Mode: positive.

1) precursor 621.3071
215.142 = 73 C15H19O+
223.051 = 91 C11H12O3P+
271.205 = 156 C19H27O+
279.114 = 132 C15H20O3P+
335.176 = 86 C19H28O3P+
377.090 = 53 C15H23O7P2+
433.153 = 380 C19H31O7P2+
453.120 = 92 C21H27O7P2+
509.185 = 159 C25H35O7P2+
621.309 = 999 C33H51O7P2+ precursor
Annotation?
Likely formula C33H50O7P2 ([M+H]+, ion C33H51O7P2+). Class: Benzene and substituted derivatives. RT = 2499 s.
Ranked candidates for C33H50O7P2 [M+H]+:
CC(C)(C)c1ccc(OP2OCC3(CO2)COP(=O)(Oc2ccc(C(C)(C)C)cc2C(C)(C)C)OC3)c(C(C)(C)C)c1, p=30%
CC(C)(C)c1ccc(OP2(=O)OCC3(CO2)COP(=O)(c2ccc(C(C)(C)C)cc2C(C)(C)C)OC3)c(C(C)(C)C)c1 (in silico), p=4%
not listed, p=66%

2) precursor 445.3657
97.101 = 168 C7H13+
111.117 = 168 C8H15+
139.075 = 754 C8H11O2+
149.132 = 166 C11H17+
165.054 = 249 C9H9O3+
193.086 = 232 C11H13O3+
289.288 = 229 C21H37+
307.299 = 341 C21H39O+
428.308 = 223
445.369 = 999 C29H49O3+ precursor
What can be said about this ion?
Ion formula C29H49O3+; adduct and structure open. RT = 2433 s

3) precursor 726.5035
95.085 = 123 C7H11+
119.085 = 230 C9H11+
133.101 = 141 C10H13+
161.132 = 250 C12H17+
184.073 = 190 C5H15NO4P+
203.179 = 244 C15H23+
227.179 = 181 C17H23+
245.189 = 134 C17H25O+
341.304 = 999 C21H41O3+
585.487 = 763 C38H65O4+
Identity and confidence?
Ion formula C40H73NO8P+; adduct and structure open. Class: Glycerophospholipids. RT = 2356 s

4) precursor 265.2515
95.085 = 79 C7H11+
97.101 = 97 C7H13+
109.101 = 67 C8H13+
111.117 = 58 C8H15+
121.101 = 47 C9H13+
123.117 = 38 C9H15+
135.117 = 70 C10H15+
149.132 = 51 C11H17+
247.241 = 182 C18H31+
265.252 = 999 C18H33O+ precursor
Identity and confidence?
Ion formula C18H33O+; adduct and structure open. Class: Fatty Acyls. RT = 2526 s

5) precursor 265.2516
95.085 = 138 C7H11+
97.101 = 159 C7H13+
109.101 = 108 C8H13+
111.080 = 64 C7H11O+
111.117 = 88 C8H15+
121.101 = 85 C9H13+
135.117 = 112 C10H15+
149.132 = 91 C11H17+
247.241 = 206 C18H31+
265.252 = 999 C18H33O+ precursor
Which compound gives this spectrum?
Ion formula C18H33O+; adduct and structure open. Class: Fatty Acyls. RT = 2399 s

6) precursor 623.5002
91.054 = 223 C7H7+
93.070 = 199 C7H9+
95.085 = 379 C7H11+
105.070 = 162 C8H9+
109.101 = 253 C8H13+
117.070 = 169 C9H9+
119.085 = 172 C9H11+
131.085 = 220 C10H11+
133.101 = 136 C10H13+
623.501 = 999 C41H67O4+ precursor
Best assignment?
Likely formula C41H68O5 ([M+H-H2O]+, ion C41H67O4+). Class: Glycerolipids. RT = 2675 s

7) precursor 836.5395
95.085 = 103 C7H11+
131.085 = 99 C10H11+
184.073 = 999
207.998 = 110
341.305 = 233 C21H41O3+
400.147 = 198
509.204 = 178
618.312 = 155
651.533 = 521
749.494 = 130
What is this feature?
phosphatidylserine; PS 40:6; C46H78NO10P; [M+H]+. Only the total of carbons and double bonds is known. RT = 2444 s

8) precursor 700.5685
106.867 = 78
118.975 = 78
168.798 = 69
184.073 = 209
264.267 = 999 C18H34N+
282.277 = 80 C18H36NO+
313.272 = 195 C19H37O3+
337.271 = 174
531.292 = 64
685.448 = 64
Identity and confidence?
[M+H]+ of HexCer 18:1;O2/16:0, C40H77NO8 (rule-based lipid annotation). RT = 2510 s

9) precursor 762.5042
91.054 = 195 C7H7+
117.070 = 196 C9H9+
119.085 = 194 C9H11+
131.085 = 220 C10H11+
143.085 = 161 C11H11+
184.073 = 999 C5H15NO4P+
266.284 = 185 C18H36N+
313.273 = 403 C19H37O3+
399.252 = 232 C25H35O4+
621.489 = 273 C41H65O4+
Which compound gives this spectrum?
Ion formula C43H73NO8P+; adduct and structure open. Class: Glycerophospholipids. RT = 2340 s

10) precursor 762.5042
184.091 = 27
291.153 = 30
313.234 = 81
364.223 = 69 C17H35NO5P+
365.237 = 27
399.223 = 478
577.499 = 75 C40H65O2+
621.489 = 999 C41H65O4+
622.158 = 27
744.536 = 157
What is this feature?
Lipid: PE 38:7 (C43H72NO8P, [M+H]+). RT = 2341 s

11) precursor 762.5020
91.054 = 63 C7H7+
120.966 = 62
131.085 = 68 C10H11+
164.008 = 99
184.073 = 999 C5H15NO4P+
313.273 = 201 C19H37O3+
603.473 = 130
621.485 = 180
701.450 = 127 C41H66O7P+
762.508 = 87 C43H73NO8P+ precursor
Annotation?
Ion formula C43H73NO8P+; adduct and structure open. Class: Glycerophospholipids. RT = 2447 s

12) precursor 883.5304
269.225 = 250 C20H29+
283.241 = 114 C21H31+
293.225 = 276 C22H29+
311.236 = 663 C22H31O+
313.273 = 988 C19H37O3+
367.261 = 999
385.273 = 159 C25H37O3+
623.500 = 620
641.514 = 129 C41H69O5+
883.534 = 99 C47H80O13P+ precursor
Which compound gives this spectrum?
[M+H]+ of PI 38:6, C47H79O13P. RT = 2574 s

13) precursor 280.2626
95.085 = 81 C7H11+
109.101 = 83 C8H13+
123.117 = 65 C9H15+
128.107 = 54 C7H14NO+
149.132 = 64 C11H17+
165.164 = 63 C12H21+
179.179 = 56 C13H23+
245.226 = 433 C18H29+
263.237 = 682 C18H31O+
280.263 = 999 C18H34NO+ precursor
Identity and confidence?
Ion formula C18H34NO+; adduct and structure open. Class: Fatty Acyls. RT = 2396 s

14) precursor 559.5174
95.085 = 100 C7H11+
399.361 = 104 C28H47O+
402.371 = 117 C27H48NO+
416.388 = 530 C28H50NO+
430.403 = 171 C29H52NO+
507.456 = 176
524.481 = 417 C36H62NO+
525.465 = 602
542.492 = 999 C36H64NO2+
559.521 = 138 C36H67N2O2+ precursor
Which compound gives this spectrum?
Tentative composition C36H67N2O2+. RT = 2439 s

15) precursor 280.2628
95.085 = 87 C7H11+
109.101 = 92 C8H13+
123.117 = 59 C9H15+
128.107 = 52 C7H14NO+
149.132 = 56 C11H17+
165.163 = 65 C12H21+
179.179 = 53 C13H23+
245.226 = 446 C18H29+
263.236 = 685 C18H31O+
280.263 = 999 C18H34NO+ precursor
What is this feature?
Ion formula C18H34NO+; adduct and structure open. Class: Fatty Acyls. RT = 2521 s

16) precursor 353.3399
95.085 = 134 C7H11+
97.101 = 114 C7H13+
103.075 = 55 C5H11O2+
109.101 = 198 C8H13+
111.116 = 88 C8H15+
123.116 = 84 C9H15+
125.131 = 56 C9H17+
137.132 = 61 C10H17+
151.148 = 73 C11H19+
285.278 = 999 C18H37O2+
Annotation?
Likely formula C23H44O2 ([M+H]+, ion C23H45O2+). RT = 2562 s

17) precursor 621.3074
215.142 = 39 C15H19O+
223.051 = 35 C11H12O3P+
271.205 = 95 C19H27O+
279.114 = 63 C15H20O3P+
335.176 = 81 C19H28O3P+
433.152 = 123 C19H31O7P2+
453.121 = 39 C21H27O7P2+
509.184 = 136 C25H35O7P2+
565.246 = 33 C29H43O7P2+
621.309 = 999 C33H51O7P2+ precursor
Identity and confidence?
Likely formula C33H50O7P2 ([M+H]+, ion C33H51O7P2+). Class: Benzene and substituted derivatives. RT = 2411 s.
Ranked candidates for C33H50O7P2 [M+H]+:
CC(C)(C)c1ccc(OP2OCC3(CO2)COP(=O)(Oc2ccc(C(C)(C)C)cc2C(C)(C)C)OC3)c(C(C)(C)C)c1, p=30%
CC(C)(C)c1ccc(OP2(=O)OCC3(CO2)COP(=O)(c2ccc(C(C)(C)C)cc2C(C)(C)C)OC3)c(C(C)(C)C)c1 (in silico), p=4%
not listed, p=66%

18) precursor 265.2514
95.085 = 130 C7H11+
97.101 = 152 C7H13+
109.101 = 104 C8H13+
111.080 = 65 C7H11O+
111.117 = 86 C8H15+
121.101 = 85 C9H13+
135.117 = 106 C10H15+
149.132 = 84 C11H17+
247.242 = 207 C18H31+
265.252 = 999 C18H33O+ precursor
Annotation?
Ion formula C18H33O+; adduct and structure open. Class: Fatty Acyls. RT = 2467 s

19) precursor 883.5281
293.225 = 303
294.229 = 320
311.236 = 660 C22H31O+
312.239 = 480
313.273 = 999 C19H37O3+
314.276 = 698
367.260 = 905 C18H40O5P+
368.263 = 847
624.504 = 869
797.503 = 261
What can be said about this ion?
[M+H]+ of PI 38:6, C47H79O13P. RT = 2567 s

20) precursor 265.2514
95.085 = 128 C7H11+
97.101 = 144 C7H13+
109.101 = 103 C8H13+
111.117 = 83 C8H15+
121.101 = 74 C9H13+
123.117 = 62 C9H15+
135.117 = 106 C10H15+
149.132 = 77 C11H17+
247.241 = 209 C18H31+
265.252 = 999 C18H33O+ precursor
What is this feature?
Ion formula C18H33O+; adduct and structure open. Class: Fatty Acyls. RT = 2588 s

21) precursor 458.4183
98.096 = 29
156.138 = 157 C9H18NO+
174.149 = 999 C9H20NO2+
206.073 = 25
325.309 = 543 C21H41O2+
374.260 = 26
375.263 = 31
440.409 = 56 C27H54NO3+
441.311 = 38
458.420 = 885 C27H56NO4+ precursor
Best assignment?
Likely formula C27H55NO4 ([M+H]+, ion C27H56NO4+). Class: Fatty Acyls. RT = 2442 s.
Ranked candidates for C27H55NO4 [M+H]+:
CCCCCCCCCCCCCCCCCC(=O)OC(C)CN(CC(C)O)CC(C)O (in silico), p=10%
not listed, p=90%

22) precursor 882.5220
91.054 = 451 C7H7+
93.070 = 367 C7H9+
105.070 = 380 C8H9+
117.070 = 324 C9H9+
119.085 = 353 C9H11+
131.085 = 438 C10H11+
184.073 = 395
697.516 = 907
795.483 = 519
824.490 = 999
Annotation?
PS 44:11, C50H76NO10P, [M+H]+; phosphatidylserine by its class-specific fragments. RT = 2513 s

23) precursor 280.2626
95.085 = 80 C7H11+
109.101 = 91 C8H13+
114.091 = 52 C6H12NO+
123.117 = 59 C9H15+
128.107 = 54 C7H14NO+
149.132 = 61 C11H17+
165.163 = 64 C12H21+
245.226 = 429 C18H29+
263.237 = 654 C18H31O+
280.263 = 999 C18H34NO+ precursor
Identity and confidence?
Ion formula C18H34NO+; adduct and structure open. Class: Fatty Acyls. RT = 2582 s

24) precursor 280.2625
95.085 = 79 C7H11+
109.101 = 81 C8H13+
123.117 = 64 C9H15+
128.107 = 55 C7H14NO+
149.132 = 52 C11H17+
165.163 = 67 C12H21+
179.179 = 51 C13H23+
245.226 = 416 C18H29+
263.237 = 655 C18H31O+
280.263 = 999 C18H34NO+ precursor
What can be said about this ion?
Ion formula C18H34NO+; adduct and structure open. Class: Fatty Acyls. RT = 2458 s

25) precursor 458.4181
98.096 = 31
116.107 = 24
156.138 = 136 C9H18NO+
174.149 = 999 C9H20NO2+
325.309 = 482 C21H41O2+
440.409 = 49 C27H54NO3+
458.420 = 767 C27H56NO4+ precursor
What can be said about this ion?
Likely formula C27H55NO4 ([M+H]+, ion C27H56NO4+). Class: Fatty Acyls. RT = 2590 s.
Ranked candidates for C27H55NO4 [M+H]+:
CCCCCCCCCCCCCCCCCC(=O)OC(C)CN(CC(C)O)CC(C)O (in silico), p=10%
not listed, p=90%

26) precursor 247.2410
95.085 = 103 C7H11+
107.085 = 104 C8H11+
109.101 = 74 C8H13+
121.101 = 209 C9H13+
135.117 = 328 C10H15+
149.132 = 253 C11H17+
163.148 = 150 C12H19+
177.163 = 97 C13H21+
191.179 = 85 C14H23+
247.241 = 999 C18H31+ precursor
What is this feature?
Ion formula C18H31+; adduct and structure open. RT = 2427 s

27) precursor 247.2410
95.085 = 60 C7H11+
107.085 = 48 C8H11+
109.101 = 45 C8H13+
121.101 = 127 C9H13+
135.117 = 193 C10H15+
149.132 = 154 C11H17+
163.148 = 98 C12H19+
177.163 = 64 C13H21+
191.179 = 50 C14H23+
247.241 = 999 C18H31+ precursor
What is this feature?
Ion formula C18H31+; adduct and structure open. RT = 2367 s

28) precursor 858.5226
93.070 = 84 C7H9+
95.085 = 91 C7H11+
107.085 = 71 C8H11+
119.085 = 69 C9H11+
120.966 = 188
184.073 = 380
207.997 = 999 C3H8NNaO6P+
651.533 = 151
673.515 = 626
771.484 = 69
Best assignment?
Likely formula C46H78NO10P ([M+Na]+, ion C46H78NNaO10P+). Class: Glycerophospholipids. RT = 2529 s

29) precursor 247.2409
95.085 = 53 C7H11+
107.085 = 53 C8H11+
109.101 = 44 C8H13+
121.101 = 125 C9H13+
135.117 = 190 C10H15+
149.132 = 152 C11H17+
163.148 = 95 C12H19+
177.163 = 64 C13H21+
191.179 = 53 C14H23+
247.241 = 999 C18H31+ precursor
Annotation?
Ion formula C18H31+; adduct and structure open. RT = 2553 s

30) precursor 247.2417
95.085 = 56 C7H11+
107.085 = 55 C8H11+
109.101 = 44 C8H13+
121.101 = 117 C9H13+
135.117 = 196 C10H15+
149.132 = 154 C11H17+
163.148 = 98 C12H19+
177.163 = 61 C13H21+
191.179 = 51 C14H23+
247.241 = 999 C18H31+ precursor
What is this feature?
Ion formula C18H31+; adduct and structure open. RT = 2487 s

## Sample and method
Organism or sample type: Mus musculus
Acquired on: LTQ Orbitrap Velos
Study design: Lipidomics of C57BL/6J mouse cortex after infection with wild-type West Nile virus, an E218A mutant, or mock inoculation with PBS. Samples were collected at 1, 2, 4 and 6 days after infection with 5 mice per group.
Strain: C57BL/6J
Extract: MPLEx chloroform/methanol, lipid phase
Method: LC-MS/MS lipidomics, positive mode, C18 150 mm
Material: brain cortex
Treatment: West Nile virus E218A mutant
Time: 1 days
Title: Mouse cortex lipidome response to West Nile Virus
